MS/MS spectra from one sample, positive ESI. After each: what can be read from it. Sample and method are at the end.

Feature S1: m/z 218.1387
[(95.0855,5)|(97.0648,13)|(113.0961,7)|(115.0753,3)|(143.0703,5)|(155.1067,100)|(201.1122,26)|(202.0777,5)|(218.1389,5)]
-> Ion formula C10H20NO4+; adduct and structure open. Confidence 1.00. Retention time: 244 s.
Peaks:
95.0855 = C7H11+
97.0648 = C6H9O+
113.0961 = C7H13O+
143.0703 = C7H11O3+ loss of C3H9NO
155.1067 = C9H15O2+ loss of CH5NO2
201.1122 = C10H17O4+ loss of NH3
218.1389 = precursor

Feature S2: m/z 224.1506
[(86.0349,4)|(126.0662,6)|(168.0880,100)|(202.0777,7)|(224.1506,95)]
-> Likely formula C10H17N5O ([M+H]+, ion C10H18N5O+). Likely class: Triazines. Confidence 0.99. Retention time: 243 s.
Chance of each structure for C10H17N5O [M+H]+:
CC(C)(C)Nc1nc(NC2CC2)nc(=O)[nH]1 49%
C=CCOc1nc(N)nc(NC(C)(C)C)n1 (in silico) 4%
something else 47%
Peaks:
126.0662 = C5H8N3O+ loss of C5H10N2
168.0880 = C6H10N5O+ loss of C4H8
224.1506 = precursor

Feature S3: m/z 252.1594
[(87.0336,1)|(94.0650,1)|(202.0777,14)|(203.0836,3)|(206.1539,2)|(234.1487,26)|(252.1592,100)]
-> Ion formula C14H22NO3+; adduct and structure open. Confidence 0.94. Retention time: 232 s.
Chance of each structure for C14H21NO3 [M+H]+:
(2,3-dimethoxyphenyl)-piperidin-4-ylmethanol, COc1cccc(C(O)C2CCNCC2)c1OC 18%
something else 82%
Peaks:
206.1539 = C13H20NO+ loss of CH2O2
234.1487 = C14H20NO2+ loss of H2O
252.1592 = precursor

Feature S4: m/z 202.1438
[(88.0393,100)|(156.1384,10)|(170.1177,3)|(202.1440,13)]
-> Likely formula C10H19NO3 ([M+H]+, ion C10H20NO3+). Confidence 0.82. Retention time: 204 s.
Chance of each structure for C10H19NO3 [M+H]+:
CCC=CCCCNC(CO)C(=O)O 12%
CC=CCC(C)C(O)C(NC)C(=O)O 5%
something else 83%
Peaks:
88.0393 = C3H6NO2+
156.1384 = C9H18NO+ loss of CH2O2
202.1440 = precursor

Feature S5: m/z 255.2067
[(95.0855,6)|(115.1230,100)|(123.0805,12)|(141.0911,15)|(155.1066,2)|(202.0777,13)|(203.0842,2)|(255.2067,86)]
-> Ion formula C14H27N2O2+; adduct and structure open. Confidence 0.99. Retention time: 290 s.
Peaks:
95.0855 = C7H11+
115.1230 = C6H15N2+
123.0805 = C8H11O+
141.0911 = C8H13O2+
255.2067 = precursor

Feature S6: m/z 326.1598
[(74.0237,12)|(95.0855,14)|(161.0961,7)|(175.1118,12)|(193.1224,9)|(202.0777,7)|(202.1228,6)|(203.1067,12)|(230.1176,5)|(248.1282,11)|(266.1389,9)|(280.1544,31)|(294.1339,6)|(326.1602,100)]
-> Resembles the [M+H]+ spectrum of 3-Pyrrolidineacetic acid, 2-carboxy-4-[(1Z,3E,5R)-5-carboxy-1-methyl-1,3-hexadien-1-yl]-, (2S,3S,4S)- (CC(=CC=CC(C)C(=O)O)C1CNC(C(=O)O)C1CC(=O)O, m/z 312.1442); the precursor differs by +CH2. 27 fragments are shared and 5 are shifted. So [M+H]+ of C16H23NO6. Probably one more CH2 (methylated form or homolog); the site is not known. Treat the relationship as a lead only. Retention time: 242 s.
Peaks:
95.0855 = C7H11+
161.0961 = C11H13O+
175.1118 = C12H15O+
193.1224 = C12H17O2+
202.1228 = C13H16NO+
203.1067 = C13H15O2+
230.1176 = C14H16NO2+ loss of C2H8O4
248.1282 = C14H18NO3+ loss of C2H6O3
266.1389 = C14H20NO4+ loss of C2H4O2
280.1544 = C15H22NO4+ loss of CH2O2
294.1339 = C15H20NO5+ loss of CH4O
326.1602 = precursor

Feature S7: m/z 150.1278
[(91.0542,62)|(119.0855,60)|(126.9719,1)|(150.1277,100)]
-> Ion formula C10H16N+; adduct and structure open. Confidence 1.00. Retention time: 191 s.
Peaks:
91.0542 = C7H7+ loss of C3H9N
119.0855 = C9H11+ loss of CH5N
150.1277 = precursor

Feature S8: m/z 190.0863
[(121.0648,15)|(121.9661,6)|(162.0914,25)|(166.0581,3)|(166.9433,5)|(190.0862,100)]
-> Likely formula C11H11NO2 ([M+H]+, ion C11H12NO2+). Confidence 0.92. Retention time: 287 s.
Chance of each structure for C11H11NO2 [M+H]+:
N-(7-hydroxy-3,4-dihydronaphthalen-2-yl)formamide, O=CNC1=Cc2cc(O)ccc2CC1 10%
1-(4-Methylphenyl)pyrrolidine-2,5-dione, Cc1ccc(N2C(=O)CCC2=O)cc1 6%
something else 84%
Peaks:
121.0648 = C8H9O+ loss of C3H3NO
162.0914 = C10H12NO+ loss of CO
190.0862 = precursor

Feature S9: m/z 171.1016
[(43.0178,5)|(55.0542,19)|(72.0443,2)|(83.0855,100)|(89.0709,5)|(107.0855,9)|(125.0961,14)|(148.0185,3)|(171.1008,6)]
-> Ion formula C9H15O3+; adduct and structure open. Confidence 1.00. Retention time: 244 s.
Peaks:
43.0178 = C2H3O+
55.0542 = C4H7+
83.0855 = C6H11+ loss of C3H4O3
107.0855 = C8H11+ loss of CH2O2 + H2O
125.0961 = C8H13O+ loss of CH2O2
171.1008 = precursor

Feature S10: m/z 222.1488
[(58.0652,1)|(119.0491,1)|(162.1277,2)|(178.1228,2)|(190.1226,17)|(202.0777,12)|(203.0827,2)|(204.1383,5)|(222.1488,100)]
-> Ion formula C13H20NO2+; adduct and structure open. Confidence 0.99. Retention time: 232 s.
Peaks:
119.0491 = C8H7O+
162.1277 = C11H16N+ loss of C2H4O2
178.1228 = C11H16NO+ loss of C2H4O
190.1226 = C12H16NO+ loss of CH4O
204.1383 = C13H18NO+ loss of H2O
222.1488 = precursor

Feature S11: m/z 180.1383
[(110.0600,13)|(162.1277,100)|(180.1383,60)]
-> Ion formula C11H18NO+; adduct and structure open. Confidence 1.00. Retention time: 194 s.
Peaks:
110.0600 = C6H8NO+ loss of C5H10
162.1277 = C11H16N+ loss of H2O
180.1383 = precursor

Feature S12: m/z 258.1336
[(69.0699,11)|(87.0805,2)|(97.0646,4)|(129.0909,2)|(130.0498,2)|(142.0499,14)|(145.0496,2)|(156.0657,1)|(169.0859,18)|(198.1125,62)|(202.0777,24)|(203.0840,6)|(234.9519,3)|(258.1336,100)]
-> Ion formula C12H20NO5+; adduct and structure open. Confidence 0.99. Retention time: 218 s.
Peaks:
69.0699 = C5H9+
97.0646 = C6H9O+
142.0499 = C6H8NO3+
169.0859 = C9H13O3+ loss of C3H7NO2
198.1125 = C10H16NO3+ loss of C2H4O2
258.1336 = precursor

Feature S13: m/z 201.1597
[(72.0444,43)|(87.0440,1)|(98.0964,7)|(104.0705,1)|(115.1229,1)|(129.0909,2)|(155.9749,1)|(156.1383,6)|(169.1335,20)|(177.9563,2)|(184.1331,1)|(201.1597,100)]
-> Ion formula C10H21N2O2+; adduct and structure open. Confidence 0.99. Retention time: 206 s.
Peaks:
72.0444 = C3H6NO+
98.0964 = C6H12N+
129.0909 = C7H13O2+ loss of C3H8N2
156.1383 = C9H18NO+ loss of CH3NO
169.1335 = C9H17N2O+ loss of CH4O
201.1597 = precursor

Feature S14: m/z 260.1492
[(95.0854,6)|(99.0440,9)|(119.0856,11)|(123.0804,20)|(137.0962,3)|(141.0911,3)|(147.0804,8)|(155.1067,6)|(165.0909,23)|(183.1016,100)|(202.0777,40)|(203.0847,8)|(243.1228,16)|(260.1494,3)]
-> Likely formula C12H18O5 ([M+NH4]+, ion C12H22NO5+). Confidence 0.97. Retention time: 266 s.
Chance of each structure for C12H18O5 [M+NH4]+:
[(5R,10S)-10-methyl-2,7-dioxooxecan-5-yl] acetate, CC(=O)OC1CCC(=O)OC(C)CCC(=O)C1 14%
something else 86%
Peaks:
95.0854 = C7H11+
99.0440 = C5H7O2+
119.0856 = C9H11+
123.0804 = C8H11O+
147.0804 = C10H11O+
155.1067 = C9H15O2+
165.0909 = C10H13O2+ loss of C2H9NO3
183.1016 = C10H15O3+ loss of C2H7NO2
243.1228 = C12H19O5+ loss of NH3
260.1494 = precursor

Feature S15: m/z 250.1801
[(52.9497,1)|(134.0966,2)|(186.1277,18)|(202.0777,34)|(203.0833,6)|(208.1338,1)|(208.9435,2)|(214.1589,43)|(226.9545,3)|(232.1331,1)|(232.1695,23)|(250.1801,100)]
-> Likely formula C15H23NO2 ([M+H]+, ion C15H24NO2+). Confidence 0.91. Retention time: 259 s.
Peaks:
186.1277 = C13H16N+ loss of C2H8O2
214.1589 = C15H20N+ loss of 2 H2O
232.1695 = C15H22NO+ loss of H2O
250.1801 = precursor

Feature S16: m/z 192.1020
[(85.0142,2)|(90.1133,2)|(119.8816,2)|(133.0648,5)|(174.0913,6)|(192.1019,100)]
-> Ion formula C11H14NO2+; adduct and structure open. Confidence 0.99. Retention time: 235 s.
Peaks:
133.0648 = C9H9O+ loss of C2H5NO
174.0913 = C11H12NO+ loss of H2O
192.1019 = precursor

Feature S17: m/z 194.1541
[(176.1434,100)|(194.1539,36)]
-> Likely formula C12H19NO ([M+H]+, ion C12H20NO+). Confidence 0.99. Retention time: 254 s.
Chance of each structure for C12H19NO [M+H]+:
Etafedrine, CCN(C)C(C)C(O)c1ccccc1 29%
2-(methylamino)-1-(4-propan-2-ylphenyl)ethanol, CNCC(O)c1ccc(C(C)C)cc1 6%
2-(butylamino)-1-phenylethanol, CCCCNCC(O)c1ccccc1 3%
something else 62%
Peaks:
176.1434 = C12H18N+ loss of H2O
194.1539 = precursor

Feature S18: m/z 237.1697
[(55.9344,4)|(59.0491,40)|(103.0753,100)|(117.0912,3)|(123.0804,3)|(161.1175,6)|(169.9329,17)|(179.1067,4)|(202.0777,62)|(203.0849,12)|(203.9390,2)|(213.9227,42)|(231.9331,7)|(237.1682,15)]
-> Likely formula C11H24O5 ([M+H]+, ion C11H25O5+). Confidence 0.94. Retention time: 226 s.
Chance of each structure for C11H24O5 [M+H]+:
1-[1-[2-(2-methoxyethoxy)ethoxy]propan-2-yloxy]propan-2-ol, COCCOCCOCC(C)OCC(C)O 11%
COCCOCCOCC(C)OCCOC (in silico) 6%
COCCOCCCOCCOCCOC (in silico) 4%
2-[2-[2-(2-methoxyethoxy)ethoxy]propoxy]propan-1-ol, COCCOCCOC(C)COC(C)CO 4%
something else 75%
Peaks:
59.0491 = C3H7O+
103.0753 = C5H11O2+
161.1175 = C8H17O3+ loss of C3H8O2
237.1682 = precursor

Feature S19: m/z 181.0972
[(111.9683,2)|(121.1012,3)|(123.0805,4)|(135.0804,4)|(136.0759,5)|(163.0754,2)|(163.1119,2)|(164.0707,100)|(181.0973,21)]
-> Ion formula C9H13N2O2+; adduct and structure open. Confidence 1.00. Retention time: 252 s.
Peaks:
136.0759 = C8H10NO+ loss of CH3NO
164.0707 = C9H10NO2+ loss of NH3
181.0973 = precursor

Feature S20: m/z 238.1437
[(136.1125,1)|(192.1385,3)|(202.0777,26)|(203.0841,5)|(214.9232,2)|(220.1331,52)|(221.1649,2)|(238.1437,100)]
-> Ion formula C13H20NO3+; adduct and structure open. Confidence 0.94. Retention time: 221 s.
Peaks:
192.1385 = C12H18NO+ loss of CH2O2
220.1331 = C13H18NO2+ loss of H2O
238.1437 = precursor

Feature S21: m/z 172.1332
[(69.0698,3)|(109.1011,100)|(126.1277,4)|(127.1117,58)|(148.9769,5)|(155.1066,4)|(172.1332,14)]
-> Ion formula C9H18NO2+; adduct and structure open. Confidence 1.00. Retention time: 210 s.
Peaks:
109.1011 = C8H13+ loss of CH5NO2
127.1117 = C8H15O+ loss of CH3NO
155.1066 = C9H15O2+ loss of NH3
172.1332 = precursor

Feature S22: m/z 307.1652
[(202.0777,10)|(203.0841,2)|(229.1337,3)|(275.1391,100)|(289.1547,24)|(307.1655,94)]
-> Likely formula C16H22N2O4 ([M+H]+, ion C16H23N2O4+). Confidence 0.76. Retention time: 223 s.
Peaks:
275.1391 = C15H19N2O3+ loss of CH4O
289.1547 = C16H21N2O3+ loss of H2O
307.1655 = precursor

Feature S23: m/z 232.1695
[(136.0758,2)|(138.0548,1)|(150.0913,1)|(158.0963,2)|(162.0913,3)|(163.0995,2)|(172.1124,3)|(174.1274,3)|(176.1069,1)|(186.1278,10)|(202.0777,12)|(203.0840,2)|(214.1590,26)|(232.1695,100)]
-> Likely formula C15H21NO ([M+H]+, ion C15H22NO+). Confidence 0.90. Retention time: 291 s.
Peaks:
136.0758 = C8H10NO+ loss of C7H12
150.0913 = C9H12NO+ loss of C6H10
158.0963 = C11H12N+ loss of C4H10O
162.0913 = C10H12NO+ loss of C5H10
172.1124 = C12H14N+ loss of C3H8O
174.1274 = C12H16N+ loss of C3H6O
176.1069 = C11H14NO+ loss of C4H8
186.1278 = C13H16N+ loss of C2H6O
214.1590 = C15H20N+ loss of H2O
232.1695 = precursor

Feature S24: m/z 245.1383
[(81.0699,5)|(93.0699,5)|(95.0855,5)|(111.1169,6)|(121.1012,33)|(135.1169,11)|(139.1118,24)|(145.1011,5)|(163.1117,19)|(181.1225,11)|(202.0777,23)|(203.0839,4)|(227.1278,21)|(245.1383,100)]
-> Likely formula C12H20O5 ([M+H]+, ion C12H21O5+). Confidence 0.92. Retention time: 303 s.
Chance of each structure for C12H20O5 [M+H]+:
Pandangolide 1a, CC1CCCCCC(O)C(=O)C(O)CC(=O)O1 9%
6-[5-(carboxymethyl)oxolan-2-yl]hexanoic acid, O=C(O)CCCCCC1CCC(CC(=O)O)O1 5%
O=C(O)CCCCCCCC1OC(=O)CC1O 3%
something else 83%
Peaks:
81.0699 = C6H9+
93.0699 = C7H9+
95.0855 = C7H11+
111.1169 = C8H15+
121.1012 = C9H13+
135.1169 = C10H15+
139.1118 = C9H15O+
145.1011 = C11H13+
163.1117 = C11H15O+ loss of CH6O4
181.1225 = C11H17O2+ loss of CH2O2 + H2O
227.1278 = C12H19O4+ loss of H2O
245.1383 = precursor

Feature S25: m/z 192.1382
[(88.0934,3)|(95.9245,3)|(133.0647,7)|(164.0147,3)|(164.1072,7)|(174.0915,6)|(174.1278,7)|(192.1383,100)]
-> Likely formula C12H17NO ([M+H]+, ion C12H18NO+). Confidence 0.97. Retention time: 228 s.
Chance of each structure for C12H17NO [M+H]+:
Pentedrone, CCCC(NC)C(=O)c1ccccc1 20%
something else 80%
Peaks:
133.0647 = C9H9O+ loss of C3H9N
164.1072 = C10H14NO+ loss of C2H4
174.1278 = C12H16N+ loss of H2O
192.1383 = precursor

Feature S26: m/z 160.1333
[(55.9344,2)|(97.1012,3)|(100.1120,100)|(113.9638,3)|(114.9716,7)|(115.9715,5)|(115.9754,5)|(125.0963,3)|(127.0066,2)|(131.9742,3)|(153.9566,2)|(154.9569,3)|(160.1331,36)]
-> Ion formula C8H18NO2+; adduct and structure open. Confidence 1.00. Retention time: 193 s.
Peaks:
100.1120 = C6H14N+ loss of C2H4O2
160.1331 = precursor

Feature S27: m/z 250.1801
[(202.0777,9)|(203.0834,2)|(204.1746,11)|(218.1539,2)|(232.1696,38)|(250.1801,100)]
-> Likely formula C15H23NO2 ([M+H]+, ion C15H24NO2+). Confidence 0.95. Retention time: 299 s.
Chance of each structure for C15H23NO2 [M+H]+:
10-pyridin-3-yldecanoic acid, O=C(O)CCCCCCCCCc1cccnc1 8%
10-pyridin-2-yldecanoic acid, O=C(O)CCCCCCCCCc1ccccn1 4%
something else 88%
Peaks:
204.1746 = C14H22N+ loss of CH2O2
218.1539 = C14H20NO+ loss of CH4O
232.1696 = C15H22NO+ loss of H2O
250.1801 = precursor

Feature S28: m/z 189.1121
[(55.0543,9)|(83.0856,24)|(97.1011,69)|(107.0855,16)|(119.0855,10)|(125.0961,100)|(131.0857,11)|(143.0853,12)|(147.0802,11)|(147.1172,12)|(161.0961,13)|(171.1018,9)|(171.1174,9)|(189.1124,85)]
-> Likely formula C9H16O4 ([M+H]+, ion C9H17O4+). Confidence 0.92. Retention time: 294 s.
Chance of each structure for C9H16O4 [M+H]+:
Azelaic acid, O=C(O)CCCCCCCC(=O)O 48%
3-ethylheptanedioic acid, CCC(CCCC(=O)O)CC(=O)O 3%
3,4-dimethylheptanedioic acid, CC(CCC(=O)O)C(C)CC(=O)O 3%
something else 46%
Peaks:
55.0543 = C4H7+
83.0856 = C6H11+
97.1011 = C7H13+ loss of C2H4O4
107.0855 = C8H11+ loss of CH6O4
125.0961 = C8H13O+ loss of CH2O2 + H2O
171.1018 = C9H15O3+ loss of H2O
189.1124 = precursor

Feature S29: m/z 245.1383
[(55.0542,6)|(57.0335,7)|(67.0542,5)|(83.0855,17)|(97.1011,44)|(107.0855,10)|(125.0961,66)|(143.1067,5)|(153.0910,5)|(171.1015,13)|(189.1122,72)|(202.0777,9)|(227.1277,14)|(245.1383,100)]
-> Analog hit: Diethyl 2-methyl-3-oxosuccinate | CCOC(=O)C(=O)C(C)C(=O)OCC | [M+H]+ | delta +42.0470 | +C3H6. 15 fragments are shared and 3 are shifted. Formula C12H20O5, [M+H]+. The formula is firmer than the structure. Retention time: 242 s.
Peaks:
55.0542 = C4H7+
57.0335 = C3H5O+
67.0542 = C5H7+
83.0855 = C6H11+
97.1011 = C7H13+
107.0855 = C8H11+
125.0961 = C8H13O+
153.0910 = C9H13O2+ loss of C3H8O3
171.1015 = C9H15O3+ loss of C3H6O2
189.1122 = C9H17O4+ loss of C3H4O
245.1383 = precursor

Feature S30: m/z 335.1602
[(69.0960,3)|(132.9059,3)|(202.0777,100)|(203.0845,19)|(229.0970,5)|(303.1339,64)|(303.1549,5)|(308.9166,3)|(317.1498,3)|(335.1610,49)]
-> Tentative composition C17H23N2O5+. This ion alone may not settle the call. Confidence 0.81. Retention time: 209 s.
Peaks:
229.0970 = C13H13N2O2+
303.1339 = C16H19N2O4+ loss of CH4O
335.1610 = precursor

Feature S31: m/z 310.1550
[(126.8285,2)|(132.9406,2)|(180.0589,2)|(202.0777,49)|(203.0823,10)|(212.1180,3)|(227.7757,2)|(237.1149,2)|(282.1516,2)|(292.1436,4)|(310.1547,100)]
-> Likely formula C18H19N3O2 ([M+H]+, ion C18H20N3O2+). Confidence 0.90. Retention time: 269 s.
Chance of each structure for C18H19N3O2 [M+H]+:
O=C(Nc1ccc(N2CCc3ccccc32)cn1)C1CCCO1 20%
something else 80%
Peaks:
212.1180 = C13H14N3+ loss of C5H6O2
292.1436 = C18H18N3O+ loss of H2O
310.1547 = precursor

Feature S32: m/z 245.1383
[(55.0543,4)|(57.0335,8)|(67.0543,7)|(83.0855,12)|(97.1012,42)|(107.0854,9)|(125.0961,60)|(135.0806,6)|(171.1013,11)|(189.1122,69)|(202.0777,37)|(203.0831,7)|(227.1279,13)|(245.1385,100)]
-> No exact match. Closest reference: Diethyl 2-methyl-3-oxosuccinate, CCOC(=O)C(=O)C(C)C(=O)OCC ([M+H]+ 203.0914), shifted by +42.0470 (+C3H6). 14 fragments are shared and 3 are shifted. So [M+H]+ of C12H20O5. The formula is firmer than the structure. Retention time: 220 s.
Peaks:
55.0543 = C4H7+
57.0335 = C3H5O+
67.0543 = C5H7+
83.0855 = C6H11+
97.1012 = C7H13+
107.0854 = C8H11+
125.0961 = C8H13O+
135.0806 = C9H11O+
171.1013 = C9H15O3+ loss of C3H6O2
189.1122 = C9H17O4+ loss of C3H4O
245.1385 = precursor

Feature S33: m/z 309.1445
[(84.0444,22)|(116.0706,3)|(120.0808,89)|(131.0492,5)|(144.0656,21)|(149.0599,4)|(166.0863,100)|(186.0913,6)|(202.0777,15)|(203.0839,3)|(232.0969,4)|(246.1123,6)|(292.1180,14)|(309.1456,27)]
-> Likely formula C15H20N2O5 ([M+H]+, ion C15H21N2O5+). Likely class: Carboxylic acids and derivatives. Confidence 0.99. Retention time: 207 s.
Chance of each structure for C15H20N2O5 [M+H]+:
COC(=O)C(N)CCC(=O)NC(Cc1ccccc1)C(=O)O (in silico) 16%
something else 84%
Peaks:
84.0444 = C4H6NO+
120.0808 = C8H10N+
131.0492 = C9H7O+
144.0656 = C6H10NO3+
166.0863 = C9H12NO2+
186.0913 = C12H12NO+
232.0969 = C13H14NO3+ loss of C2H7NO2
246.1123 = C14H16NO3+ loss of CH5NO2
292.1180 = C15H18NO5+ loss of NH3
309.1456 = precursor

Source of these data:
Listed for the study as a whole: Synechococcus, environmental samples
Instrument: Orbitrap Exploris 480
Method: Pos mode, MS2, Orbitrap Exploris 480, C18
Material: algal extract only
Title: DOM Interlab Ring Trial LCMS - Lab 26
